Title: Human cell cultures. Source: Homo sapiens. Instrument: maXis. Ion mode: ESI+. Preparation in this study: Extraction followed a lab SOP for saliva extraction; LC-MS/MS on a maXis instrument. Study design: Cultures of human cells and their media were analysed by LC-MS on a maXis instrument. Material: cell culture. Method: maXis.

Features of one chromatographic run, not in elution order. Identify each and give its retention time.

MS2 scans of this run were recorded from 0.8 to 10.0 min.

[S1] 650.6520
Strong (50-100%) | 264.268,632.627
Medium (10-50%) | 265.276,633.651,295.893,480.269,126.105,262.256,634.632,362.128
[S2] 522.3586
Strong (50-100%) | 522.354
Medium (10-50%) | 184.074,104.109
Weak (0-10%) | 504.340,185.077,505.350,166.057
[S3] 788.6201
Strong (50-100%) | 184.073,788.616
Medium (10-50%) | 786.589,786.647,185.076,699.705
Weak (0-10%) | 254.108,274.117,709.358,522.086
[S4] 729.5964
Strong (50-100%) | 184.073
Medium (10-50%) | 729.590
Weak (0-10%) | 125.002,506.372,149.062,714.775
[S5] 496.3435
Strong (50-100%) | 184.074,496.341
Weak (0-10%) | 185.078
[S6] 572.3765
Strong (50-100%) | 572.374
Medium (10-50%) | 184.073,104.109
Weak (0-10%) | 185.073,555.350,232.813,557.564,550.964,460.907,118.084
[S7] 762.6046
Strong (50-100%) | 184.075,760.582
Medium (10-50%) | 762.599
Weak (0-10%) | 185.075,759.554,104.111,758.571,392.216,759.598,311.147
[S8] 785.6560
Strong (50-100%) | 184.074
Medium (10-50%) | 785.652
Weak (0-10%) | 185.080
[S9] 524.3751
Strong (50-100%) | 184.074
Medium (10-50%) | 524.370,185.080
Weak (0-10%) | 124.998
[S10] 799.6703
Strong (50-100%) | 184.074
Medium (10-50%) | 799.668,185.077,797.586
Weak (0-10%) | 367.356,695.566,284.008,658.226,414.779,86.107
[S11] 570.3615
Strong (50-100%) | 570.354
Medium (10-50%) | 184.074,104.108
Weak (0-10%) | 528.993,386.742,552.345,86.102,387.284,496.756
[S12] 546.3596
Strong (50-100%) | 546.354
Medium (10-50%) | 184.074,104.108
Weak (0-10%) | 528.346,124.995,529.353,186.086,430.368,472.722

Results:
S1 (650.6520): ceramide; Cer 18:1;O2/24:0; C42H83NO3; [M+H]+. Double-bond positions are not determined. It comes off at 9.3 min.
Assigned peaks: 262.256: C18H32N+; 264.268: C18H34N+
S2 (522.3586): Level 3: LPC 18:1 | C26H52NO7P | [M+H]+. The chain is known only by its carbons and double bonds. It comes off at 6.2 min.
Assigned peaks: 104.109: C5H14NO+; 184.074: C5H15NO4P+; 522.354: C26H53NO7P+ (precursor)
S3 (788.6201): Level 3: PC 36:1 | C44H86NO8P | [M+H]+. It comes off at 5.8 min.
Assigned peaks: 184.073: C5H15NO4P+; 788.616: C44H87NO8P+ (precursor)
S4 (729.5964): [M+H]+ of SM 36:2;O2, C41H81N2O6P (rule-based lipid annotation). Sum composition; the individual chains are not resolved. It comes off at 7.7 min.
Assigned peaks: 125.002: C2H6O4P+; 149.062: C9H9O2+; 184.073: C5H15NO4P+; 729.590: C41H82N2O6P+ (precursor)
S5 (496.3435): Composition C24H51NO7P+; not identified further. Class: Glycerophospholipids. Confidence 0.99. It comes off at 5.9 min.
Assigned peaks: 184.074: C5H15NO4P+; 496.341: C24H51NO7P+ (precursor)
S6 (572.3765): [M+H]+ of LPC 22:4, C30H54NO7P (rule-based lipid annotation). It comes off at 6.2 min.
Assigned peaks: 104.109: C5H14NO+; 184.073: C5H15NO4P+; 555.350: C30H52O7P+ (loss of NH3); 572.374: C30H55NO7P+ (precursor)
S7 (762.6046): Level 3: PC 34:0 | C42H84NO8P | [M+H]+. It comes off at 8.9 min.
S8 (785.6560): [M+H]+ of SM 40:2;O2, C45H89N2O6P (rule-based lipid annotation). Only the total of carbons and double bonds is known. It comes off at 6.9 min.
Assigned peaks: 184.074: C5H15NO4P+; 785.652: C45H90N2O6P+ (precursor)
S9 (524.3751): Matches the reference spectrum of LPC 18:0 or its isomer PC O-18:0: C26H54NO7P, ion [M+H]+. The isomer LPC 18:0 fits about as well. Class: lysophosphatidylcholine. It comes off at 6.6 min.
Assigned peaks: 184.074: C5H15NO4P+; 524.370: C26H55NO7P+ (precursor)
S10 (799.6703): sphingomyelin; SM 41:2;O2; C46H91N2O6P; [M+H]+. It comes off at 7.1 min.
Assigned peaks: 184.074: C5H15NO4P+; 367.356: C24H47O2+; 799.668: C46H92N2O6P+ (precursor)
S11 (570.3615): Level 3: LPC 22:5 | C30H52NO7P | [M+H]+. Double-bond position and branching are not determined. It comes off at 5.9 min.
Assigned peaks: 104.108: C5H14NO+; 184.074: C5H15NO4P+; 552.345: C30H51NO6P+ (loss of H2O); 570.354: C30H53NO7P+ (precursor)
S12 (546.3596): Lipid: LPC 20:3 (C28H52NO7P, [M+H]+). It comes off at 6.0 min.
Assigned peaks: 104.108: C5H14NO+; 184.074: C5H15NO4P+; 528.346: C28H51NO6P+ (loss of H2O); 546.354: C28H53NO7P+ (precursor)
